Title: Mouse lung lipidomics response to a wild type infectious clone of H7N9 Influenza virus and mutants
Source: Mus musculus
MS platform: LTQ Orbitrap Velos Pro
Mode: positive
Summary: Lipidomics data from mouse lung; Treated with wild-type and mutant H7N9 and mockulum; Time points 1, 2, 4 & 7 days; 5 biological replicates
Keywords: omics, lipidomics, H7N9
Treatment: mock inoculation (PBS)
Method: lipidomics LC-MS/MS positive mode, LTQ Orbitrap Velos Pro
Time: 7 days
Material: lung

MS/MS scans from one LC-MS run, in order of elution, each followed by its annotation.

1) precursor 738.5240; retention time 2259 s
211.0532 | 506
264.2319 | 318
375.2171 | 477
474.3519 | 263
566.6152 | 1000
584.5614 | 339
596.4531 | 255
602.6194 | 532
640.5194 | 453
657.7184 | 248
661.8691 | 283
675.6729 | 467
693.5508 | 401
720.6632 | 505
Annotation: Unassigned.

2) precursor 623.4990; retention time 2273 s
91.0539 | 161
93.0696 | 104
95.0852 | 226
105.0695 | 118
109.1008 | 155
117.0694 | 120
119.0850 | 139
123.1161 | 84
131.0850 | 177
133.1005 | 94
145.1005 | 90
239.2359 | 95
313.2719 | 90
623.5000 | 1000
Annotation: Ion C41H67O4+, likely [M+H-H2O]+ of C41H68O5; structure open. Likely class: Glycerolipids.
Assigned peaks: 623.5000 C41H67O4+ (precursor); 313.2719 C19H37O3+; 239.2359 C16H31O+; 145.1005 C11H13+; 133.1005 C10H13+; 131.0850 C10H11+; 123.1161 C9H15+; 119.0850 C9H11+; 117.0694 C9H9+; 109.1008 C8H13+; 105.0695 C8H9+; 95.0852 C7H11+; 93.0696 C7H9+; 91.0539 C7H7+

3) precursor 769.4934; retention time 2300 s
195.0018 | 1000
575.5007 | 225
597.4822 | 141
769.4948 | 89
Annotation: Ion C40H75NaO10P+, likely [M+Na]+ of C40H75O10P; structure open. Likely class: Glycerophospholipids.
Assigned peaks: 769.4948 C40H75NaO10P+ (precursor); 195.0018 C3H9NaO6P+

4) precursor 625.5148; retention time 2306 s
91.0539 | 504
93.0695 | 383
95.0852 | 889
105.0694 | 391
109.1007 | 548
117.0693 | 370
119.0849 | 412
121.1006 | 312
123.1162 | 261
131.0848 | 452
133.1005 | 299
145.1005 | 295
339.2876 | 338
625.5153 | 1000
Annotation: Ion C41H69O4+, likely [M+H-H2O]+ of C41H70O5; structure open. Likely class: Glycerolipids.
Assigned peaks: 625.5153 C41H69O4+ (precursor); 339.2876 C21H39O3+; 145.1005 C11H13+; 133.1005 C10H13+; 131.0848 C10H11+; 123.1162 C9H15+; 121.1006 C9H13+; 119.0849 C9H11+; 117.0693 C9H9+; 109.1007 C8H13+; 105.0694 C8H9+; 95.0852 C7H11+; 93.0695 C7H9+; 91.0539 C7H7+

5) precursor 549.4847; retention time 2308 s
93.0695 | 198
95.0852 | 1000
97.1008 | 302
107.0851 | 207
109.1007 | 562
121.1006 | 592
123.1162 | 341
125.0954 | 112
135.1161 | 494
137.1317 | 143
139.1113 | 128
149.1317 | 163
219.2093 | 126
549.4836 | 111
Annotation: The ion is C35H65O4+. Likely class: Glycerolipids.
Assigned peaks: 549.4836 C35H65O4+ (precursor); 219.2093 C16H27+; 149.1317 C11H17+; 139.1113 C9H15O+; 137.1317 C10H17+; 135.1161 C10H15+; 125.0954 C8H13O+; 123.1162 C9H15+; 121.1006 C9H13+; 109.1007 C8H13+; 107.0851 C8H11+; 97.1008 C7H13+; 95.0852 C7H11+; 93.0695 C7H9+

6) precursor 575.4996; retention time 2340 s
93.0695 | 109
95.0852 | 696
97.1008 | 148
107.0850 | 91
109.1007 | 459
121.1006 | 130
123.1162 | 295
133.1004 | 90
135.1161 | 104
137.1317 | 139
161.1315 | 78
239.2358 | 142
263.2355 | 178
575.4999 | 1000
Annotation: The ion is C37H67O4+. Likely class: Glycerolipids.
Assigned peaks: 575.4999 C37H67O4+ (precursor); 263.2355 C18H31O+; 239.2358 C16H31O+; 161.1315 C12H17+; 137.1317 C10H17+; 135.1161 C10H15+; 133.1004 C10H13+; 123.1162 C9H15+; 121.1006 C9H13+; 109.1007 C8H13+; 107.0850 C8H11+; 97.1008 C7H13+; 95.0852 C7H11+; 93.0695 C7H9+

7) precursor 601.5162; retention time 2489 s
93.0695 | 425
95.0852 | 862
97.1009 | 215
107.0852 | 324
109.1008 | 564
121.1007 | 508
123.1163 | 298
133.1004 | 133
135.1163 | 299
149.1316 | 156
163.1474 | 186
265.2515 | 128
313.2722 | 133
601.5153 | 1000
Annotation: Ion C39H69O4+, likely [M+H-H2O]+ of C39H70O5; structure open. Likely class: Glycerolipids.
Assigned peaks: 601.5153 C39H69O4+ (precursor); 313.2722 C19H37O3+; 265.2515 C18H33O+; 163.1474 C12H19+; 149.1316 C11H17+; 135.1163 C10H15+; 133.1004 C10H13+; 123.1163 C9H15+; 121.1007 C9H13+; 109.1008 C8H13+; 107.0852 C8H11+; 97.1009 C7H13+; 95.0852 C7H11+; 93.0695 C7H9+

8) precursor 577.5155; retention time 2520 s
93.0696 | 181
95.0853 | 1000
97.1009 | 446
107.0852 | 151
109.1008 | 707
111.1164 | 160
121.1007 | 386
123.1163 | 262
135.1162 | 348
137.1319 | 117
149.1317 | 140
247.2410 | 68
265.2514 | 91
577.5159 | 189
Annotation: The ion is C37H69O4+. Likely class: Glycerolipids.
Assigned peaks: 577.5159 C37H69O4+ (precursor); 265.2514 C18H33O+; 247.2410 C18H31+; 149.1317 C11H17+; 137.1319 C10H17+; 135.1162 C10H15+; 123.1163 C9H15+; 121.1007 C9H13+; 111.1164 C8H15+; 109.1008 C8H13+; 107.0852 C8H11+; 97.1009 C7H13+; 95.0853 C7H11+; 93.0696 C7H9+

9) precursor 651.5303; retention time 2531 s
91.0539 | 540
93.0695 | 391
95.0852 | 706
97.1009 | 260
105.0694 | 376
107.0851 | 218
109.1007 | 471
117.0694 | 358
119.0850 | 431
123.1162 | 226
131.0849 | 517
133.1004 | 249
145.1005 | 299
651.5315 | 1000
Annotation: Ion C43H71O4+, likely [M+H-H2O]+ of C43H72O5; structure open. Likely class: Glycerolipids.
Assigned peaks: 651.5315 C43H71O4+ (precursor); 145.1005 C11H13+; 133.1004 C10H13+; 131.0849 C10H11+; 123.1162 C9H15+; 119.0850 C9H11+; 117.0694 C9H9+; 109.1007 C8H13+; 107.0851 C8H11+; 105.0694 C8H9+; 97.1009 C7H13+; 95.0852 C7H11+; 93.0695 C7H9+; 91.0539 C7H7+

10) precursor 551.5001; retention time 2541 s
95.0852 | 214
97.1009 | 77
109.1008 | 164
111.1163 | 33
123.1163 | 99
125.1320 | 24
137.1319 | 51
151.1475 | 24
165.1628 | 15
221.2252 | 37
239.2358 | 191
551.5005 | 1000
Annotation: The ion is C35H67O4+. Likely class: Glycerolipids.
Assigned peaks: 551.5005 C35H67O4+ (precursor); 239.2358 C16H31O+; 221.2252 C16H29+; 165.1628 C12H21+; 151.1475 C11H19+; 137.1319 C10H17+; 125.1320 C9H17+; 123.1163 C9H15+; 111.1163 C8H15+; 109.1008 C8H13+; 97.1009 C7H13+; 95.0852 C7H11+

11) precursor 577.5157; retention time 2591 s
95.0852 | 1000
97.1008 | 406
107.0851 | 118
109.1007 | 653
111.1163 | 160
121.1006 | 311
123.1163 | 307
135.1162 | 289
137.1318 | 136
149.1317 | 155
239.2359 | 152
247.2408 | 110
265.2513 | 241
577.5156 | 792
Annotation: The ion is C37H69O4+. Likely class: Glycerolipids.
Assigned peaks: 577.5156 C37H69O4+ (precursor); 265.2513 C18H33O+; 247.2408 C18H31+; 239.2359 C16H31O+; 149.1317 C11H17+; 137.1318 C10H17+; 135.1162 C10H15+; 123.1163 C9H15+; 121.1006 C9H13+; 111.1163 C8H15+; 109.1007 C8H13+; 107.0851 C8H11+; 97.1008 C7H13+; 95.0852 C7H11+

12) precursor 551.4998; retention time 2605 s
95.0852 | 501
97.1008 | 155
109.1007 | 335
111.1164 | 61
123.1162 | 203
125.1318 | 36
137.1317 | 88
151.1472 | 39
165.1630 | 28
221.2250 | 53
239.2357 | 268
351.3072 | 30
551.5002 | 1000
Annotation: The ion is C35H67O4+. Likely class: Glycerolipids.
Assigned peaks: 551.5002 C35H67O4+ (precursor); 239.2357 C16H31O+; 221.2250 C16H29+; 165.1630 C12H21+; 151.1472 C11H19+; 137.1317 C10H17+; 125.1318 C9H17+; 123.1162 C9H15+; 111.1164 C8H15+; 109.1007 C8H13+; 97.1008 C7H13+; 95.0852 C7H11+

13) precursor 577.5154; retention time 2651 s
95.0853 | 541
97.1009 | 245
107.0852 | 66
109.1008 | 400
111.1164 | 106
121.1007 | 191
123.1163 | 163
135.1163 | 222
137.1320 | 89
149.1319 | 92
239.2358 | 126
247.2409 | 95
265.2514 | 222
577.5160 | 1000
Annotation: The ion is C37H69O4+. Likely class: Glycerolipids.
Assigned peaks: 577.5160 C37H69O4+ (precursor); 265.2514 C18H33O+; 247.2409 C18H31+; 239.2358 C16H31O+; 149.1319 C11H17+; 137.1320 C10H17+; 135.1163 C10H15+; 123.1163 C9H15+; 121.1007 C9H13+; 111.1164 C8H15+; 109.1008 C8H13+; 107.0852 C8H11+; 97.1009 C7H13+; 95.0853 C7H11+

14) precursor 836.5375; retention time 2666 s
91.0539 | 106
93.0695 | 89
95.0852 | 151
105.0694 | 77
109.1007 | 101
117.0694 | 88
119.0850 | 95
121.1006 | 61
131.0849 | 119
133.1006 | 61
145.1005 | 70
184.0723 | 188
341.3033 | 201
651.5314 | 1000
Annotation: PS 40:6, C46H78NO10P, [M+H]+; phosphatidylserine by its class-specific fragments.
Assigned peaks: 341.3033 C21H41O3+; 145.1005 C11H13+; 133.1006 C10H13+; 131.0849 C10H11+; 121.1006 C9H13+; 119.0850 C9H11+; 117.0694 C9H9+; 109.1007 C8H13+; 105.0694 C8H9+; 95.0852 C7H11+; 93.0695 C7H9+; 91.0539 C7H7+

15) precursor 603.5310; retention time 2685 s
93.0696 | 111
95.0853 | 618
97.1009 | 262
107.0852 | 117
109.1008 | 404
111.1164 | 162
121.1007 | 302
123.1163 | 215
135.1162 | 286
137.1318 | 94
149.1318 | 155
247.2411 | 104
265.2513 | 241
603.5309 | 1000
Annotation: Ion C39H71O4+, likely [M+H-H2O]+ of C39H72O5; structure open. Likely class: Glycerolipids.
Assigned peaks: 603.5309 C39H71O4+ (precursor); 265.2513 C18H33O+; 247.2411 C18H31+; 149.1318 C11H17+; 137.1318 C10H17+; 135.1162 C10H15+; 123.1163 C9H15+; 121.1007 C9H13+; 111.1164 C8H15+; 109.1008 C8H13+; 107.0852 C8H11+; 97.1009 C7H13+; 95.0853 C7H11+; 93.0696 C7H9+

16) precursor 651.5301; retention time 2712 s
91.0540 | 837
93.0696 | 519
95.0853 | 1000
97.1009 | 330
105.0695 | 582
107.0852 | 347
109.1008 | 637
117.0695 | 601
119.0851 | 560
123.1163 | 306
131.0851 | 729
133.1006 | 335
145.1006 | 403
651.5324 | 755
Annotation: Ion C43H71O4+, likely [M+H-H2O]+ of C43H72O5; structure open. Likely class: Glycerolipids.
Assigned peaks: 651.5324 C43H71O4+ (precursor); 145.1006 C11H13+; 133.1006 C10H13+; 131.0851 C10H11+; 123.1163 C9H15+; 119.0851 C9H11+; 117.0695 C9H9+; 109.1008 C8H13+; 107.0852 C8H11+; 105.0695 C8H9+; 97.1009 C7H13+; 95.0853 C7H11+; 93.0696 C7H9+; 91.0540 C7H7+

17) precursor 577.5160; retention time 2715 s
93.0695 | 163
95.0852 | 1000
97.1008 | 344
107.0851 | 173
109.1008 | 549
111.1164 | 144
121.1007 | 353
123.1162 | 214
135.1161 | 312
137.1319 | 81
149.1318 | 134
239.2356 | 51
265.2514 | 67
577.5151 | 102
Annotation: The ion is C37H69O4+. Likely class: Glycerolipids.
Assigned peaks: 577.5151 C37H69O4+ (precursor); 265.2514 C18H33O+; 239.2356 C16H31O+; 149.1318 C11H17+; 137.1319 C10H17+; 135.1161 C10H15+; 123.1162 C9H15+; 121.1007 C9H13+; 111.1164 C8H15+; 109.1008 C8H13+; 107.0851 C8H11+; 97.1008 C7H13+; 95.0852 C7H11+; 93.0695 C7H9+

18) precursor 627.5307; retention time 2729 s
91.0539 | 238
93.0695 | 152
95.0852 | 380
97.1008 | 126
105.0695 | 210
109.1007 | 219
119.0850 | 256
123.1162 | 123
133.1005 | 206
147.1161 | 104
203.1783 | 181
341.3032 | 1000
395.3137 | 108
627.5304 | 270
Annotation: Ion C41H71O4+, likely [M+H-H2O]+ of C41H72O5; structure open. Likely class: Glycerolipids.
Assigned peaks: 627.5304 C41H71O4+ (precursor); 395.3137 C24H43O4+; 341.3032 C21H41O3+; 203.1783 C15H23+; 147.1161 C11H15+; 133.1005 C10H13+; 123.1162 C9H15+; 119.0850 C9H11+; 109.1007 C8H13+; 105.0695 C8H9+; 97.1008 C7H13+; 95.0852 C7H11+; 93.0695 C7H9+; 91.0539 C7H7+

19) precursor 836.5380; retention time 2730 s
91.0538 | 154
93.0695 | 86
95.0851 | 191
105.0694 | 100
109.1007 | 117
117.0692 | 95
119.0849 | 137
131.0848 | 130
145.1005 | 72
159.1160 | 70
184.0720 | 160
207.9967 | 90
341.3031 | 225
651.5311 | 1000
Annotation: Lipid: PS 40:6 (C46H78NO10P, [M+H]+).
Assigned peaks: 341.3031 C21H41O3+; 159.1160 C12H15+; 145.1005 C11H13+; 131.0848 C10H11+; 119.0849 C9H11+; 117.0692 C9H9+; 109.1007 C8H13+; 105.0694 C8H9+; 95.0851 C7H11+; 93.0695 C7H9+; 91.0538 C7H7+

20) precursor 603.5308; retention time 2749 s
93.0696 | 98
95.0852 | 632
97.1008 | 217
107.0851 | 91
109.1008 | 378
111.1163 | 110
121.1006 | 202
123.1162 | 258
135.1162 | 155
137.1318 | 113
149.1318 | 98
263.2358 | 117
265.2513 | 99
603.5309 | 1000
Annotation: Ion C39H71O4+, likely [M+H-H2O]+ of C39H72O5; structure open. Likely class: Glycerolipids.
Assigned peaks: 603.5309 C39H71O4+ (precursor); 265.2513 C18H33O+; 263.2358 C18H31O+; 149.1318 C11H17+; 137.1318 C10H17+; 135.1162 C10H15+; 123.1162 C9H15+; 121.1006 C9H13+; 111.1163 C8H15+; 109.1008 C8H13+; 107.0851 C8H11+; 97.1008 C7H13+; 95.0852 C7H11+; 93.0696 C7H9+

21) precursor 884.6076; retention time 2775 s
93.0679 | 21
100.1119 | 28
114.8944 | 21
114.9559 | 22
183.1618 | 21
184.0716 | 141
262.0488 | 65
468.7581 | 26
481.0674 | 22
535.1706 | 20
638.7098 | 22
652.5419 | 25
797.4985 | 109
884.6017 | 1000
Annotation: PC 44:9, C52H86NO8P, [M+H]+; phosphatidylcholine by its class-specific fragments.
Assigned peaks: 184.0716 C5H15NO4P+; 100.1119 C6H14N+

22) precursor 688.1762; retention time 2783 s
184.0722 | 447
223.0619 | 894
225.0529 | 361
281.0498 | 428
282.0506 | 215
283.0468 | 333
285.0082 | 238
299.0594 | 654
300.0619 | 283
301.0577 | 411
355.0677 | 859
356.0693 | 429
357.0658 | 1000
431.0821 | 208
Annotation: No annotation.

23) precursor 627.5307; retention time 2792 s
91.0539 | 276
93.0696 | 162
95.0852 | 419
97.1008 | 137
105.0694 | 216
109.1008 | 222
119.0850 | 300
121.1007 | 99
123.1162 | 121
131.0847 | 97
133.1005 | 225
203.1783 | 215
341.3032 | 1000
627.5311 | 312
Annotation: Ion C41H71O4+, likely [M+H-H2O]+ of C41H72O5; structure open. Likely class: Glycerolipids.
Assigned peaks: 627.5311 C41H71O4+ (precursor); 341.3032 C21H41O3+; 203.1783 C15H23+; 133.1005 C10H13+; 131.0847 C10H11+; 123.1162 C9H15+; 121.1007 C9H13+; 119.0850 C9H11+; 109.1008 C8H13+; 105.0694 C8H9+; 97.1008 C7H13+; 95.0852 C7H11+; 93.0696 C7H9+; 91.0539 C7H7+

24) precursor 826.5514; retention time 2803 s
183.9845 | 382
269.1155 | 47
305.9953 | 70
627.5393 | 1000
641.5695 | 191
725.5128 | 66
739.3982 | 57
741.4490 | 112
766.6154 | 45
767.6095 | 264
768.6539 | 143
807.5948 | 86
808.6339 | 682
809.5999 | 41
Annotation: Not annotated.

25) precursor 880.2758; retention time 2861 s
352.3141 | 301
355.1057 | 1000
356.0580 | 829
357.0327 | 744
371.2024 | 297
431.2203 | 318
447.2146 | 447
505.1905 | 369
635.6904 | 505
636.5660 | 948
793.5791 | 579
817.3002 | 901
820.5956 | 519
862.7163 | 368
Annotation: Unknown.

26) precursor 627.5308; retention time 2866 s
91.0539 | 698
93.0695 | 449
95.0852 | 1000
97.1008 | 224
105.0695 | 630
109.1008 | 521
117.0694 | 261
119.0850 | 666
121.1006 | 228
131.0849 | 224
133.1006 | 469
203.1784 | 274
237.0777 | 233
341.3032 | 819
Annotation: Ion C41H71O4+, likely [M+H-H2O]+ of C41H72O5; structure open. Likely class: Glycerolipids.
Assigned peaks: 341.3032 C21H41O3+; 203.1784 C15H23+; 133.1006 C10H13+; 131.0849 C10H11+; 121.1006 C9H13+; 119.0850 C9H11+; 117.0694 C9H9+; 109.1008 C8H13+; 105.0695 C8H9+; 97.1008 C7H13+; 95.0852 C7H11+; 93.0695 C7H9+; 91.0539 C7H7+

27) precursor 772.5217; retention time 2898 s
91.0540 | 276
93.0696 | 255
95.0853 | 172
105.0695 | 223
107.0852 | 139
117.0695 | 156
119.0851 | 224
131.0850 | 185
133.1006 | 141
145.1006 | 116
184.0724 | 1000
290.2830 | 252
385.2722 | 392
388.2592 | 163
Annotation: The ion is C45H75NO7P+. Likely class: Glycerophospholipids.
Assigned peaks: 388.2592 C20H39NO4P+; 385.2722 C25H37O3+; 290.2830 C20H36N+; 184.0724 C5H15NO4P+; 145.1006 C11H13+; 133.1006 C10H13+; 131.0850 C10H11+; 119.0851 C9H11+; 117.0695 C9H9+; 107.0852 C8H11+; 105.0695 C8H9+; 95.0853 C7H11+; 93.0696 C7H9+; 91.0540 C7H7+

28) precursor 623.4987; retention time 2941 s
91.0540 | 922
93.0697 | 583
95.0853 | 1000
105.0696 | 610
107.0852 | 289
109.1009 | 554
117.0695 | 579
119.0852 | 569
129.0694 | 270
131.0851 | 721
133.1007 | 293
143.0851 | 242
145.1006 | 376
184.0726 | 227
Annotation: The ion is C41H67O4+. Likely class: Glycerolipids.
Assigned peaks: 184.0726 C9H12O4+•; 145.1006 C11H13+; 143.0851 C11H11+; 133.1007 C10H13+; 131.0851 C10H11+; 129.0694 C10H9+; 119.0852 C9H11+; 117.0695 C9H9+; 109.1009 C8H13+; 107.0852 C8H11+; 105.0696 C8H9+; 95.0853 C7H11+; 93.0697 C7H9+; 91.0540 C7H7+

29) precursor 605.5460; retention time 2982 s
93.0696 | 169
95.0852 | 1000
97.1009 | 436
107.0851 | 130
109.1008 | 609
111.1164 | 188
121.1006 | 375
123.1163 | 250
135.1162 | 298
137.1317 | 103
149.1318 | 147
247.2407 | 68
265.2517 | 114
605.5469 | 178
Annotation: Ion C39H73O4+, likely [M+H-H2O]+ of C39H74O5; structure open. Likely class: Glycerolipids.
Assigned peaks: 605.5469 C39H73O4+ (precursor); 265.2517 C18H33O+; 247.2407 C18H31+; 149.1318 C11H17+; 137.1317 C10H17+; 135.1162 C10H15+; 123.1163 C9H15+; 121.1006 C9H13+; 111.1164 C8H15+; 109.1008 C8H13+; 107.0851 C8H11+; 97.1009 C7H13+; 95.0852 C7H11+; 93.0696 C7H9+

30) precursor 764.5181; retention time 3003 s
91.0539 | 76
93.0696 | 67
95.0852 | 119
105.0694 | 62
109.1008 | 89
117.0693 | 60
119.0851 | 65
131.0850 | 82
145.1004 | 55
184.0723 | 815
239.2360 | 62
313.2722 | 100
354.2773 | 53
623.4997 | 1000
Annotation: The ion is C43H75NO8P+. Likely class: Glycerophospholipids.
Assigned peaks: 623.4997 C41H67O4+; 354.2773 C24H36NO+; 313.2722 C19H37O3+; 239.2360 C16H31O+; 184.0723 C5H15NO4P+; 145.1004 C11H13+; 131.0850 C10H11+; 119.0851 C9H11+; 117.0693 C9H9+; 109.1008 C8H13+; 105.0694 C8H9+; 95.0852 C7H11+; 93.0696 C7H9+; 91.0539 C7H7+

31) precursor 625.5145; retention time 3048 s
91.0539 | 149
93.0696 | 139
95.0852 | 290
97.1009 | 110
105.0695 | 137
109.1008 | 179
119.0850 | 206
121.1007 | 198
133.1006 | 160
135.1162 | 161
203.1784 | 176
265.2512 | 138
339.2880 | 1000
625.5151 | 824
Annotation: Ion C41H69O4+, likely [M+H-H2O]+ of C41H70O5; structure open. Likely class: Glycerolipids.
Assigned peaks: 625.5151 C41H69O4+ (precursor); 339.2880 C21H39O3+; 265.2512 C18H33O+; 203.1784 C15H23+; 135.1162 C10H15+; 133.1006 C10H13+; 121.1007 C9H13+; 119.0850 C9H11+; 109.1008 C8H13+; 105.0695 C8H9+; 97.1009 C7H13+; 95.0852 C7H11+; 93.0696 C7H9+; 91.0539 C7H7+

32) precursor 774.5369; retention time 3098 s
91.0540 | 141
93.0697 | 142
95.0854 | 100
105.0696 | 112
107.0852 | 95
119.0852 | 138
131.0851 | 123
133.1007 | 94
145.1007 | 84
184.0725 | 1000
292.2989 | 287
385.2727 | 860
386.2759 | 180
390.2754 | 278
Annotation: The ion is C45H77NO7P+. Likely class: Glycerophospholipids.
Assigned peaks: 390.2754 C20H41NO4P+; 385.2727 C25H37O3+; 292.2989 C20H38N+; 184.0725 C5H15NO4P+; 145.1007 C11H13+; 133.1007 C10H13+; 131.0851 C10H11+; 119.0852 C9H11+; 107.0852 C8H11+; 105.0696 C8H9+; 95.0854 C7H11+; 93.0697 C7H9+; 91.0540 C7H7+

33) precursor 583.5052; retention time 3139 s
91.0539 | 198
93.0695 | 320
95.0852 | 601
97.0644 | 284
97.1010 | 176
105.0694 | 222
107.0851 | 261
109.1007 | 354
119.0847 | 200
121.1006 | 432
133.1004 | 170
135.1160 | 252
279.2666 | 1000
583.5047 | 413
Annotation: Best ion formula, uncertain: C39H67O3+.
Assigned peaks: 583.5047 C39H67O3+ (precursor); 279.2666 C19H35O+; 135.1160 C10H15+; 133.1004 C10H13+; 121.1006 C9H13+; 119.0847 C9H11+; 109.1007 C8H13+; 107.0851 C8H11+; 105.0694 C8H9+; 97.1010 C7H13+; 97.0644 C6H9O+; 95.0852 C7H11+; 93.0695 C7H9+; 91.0539 C7H7+
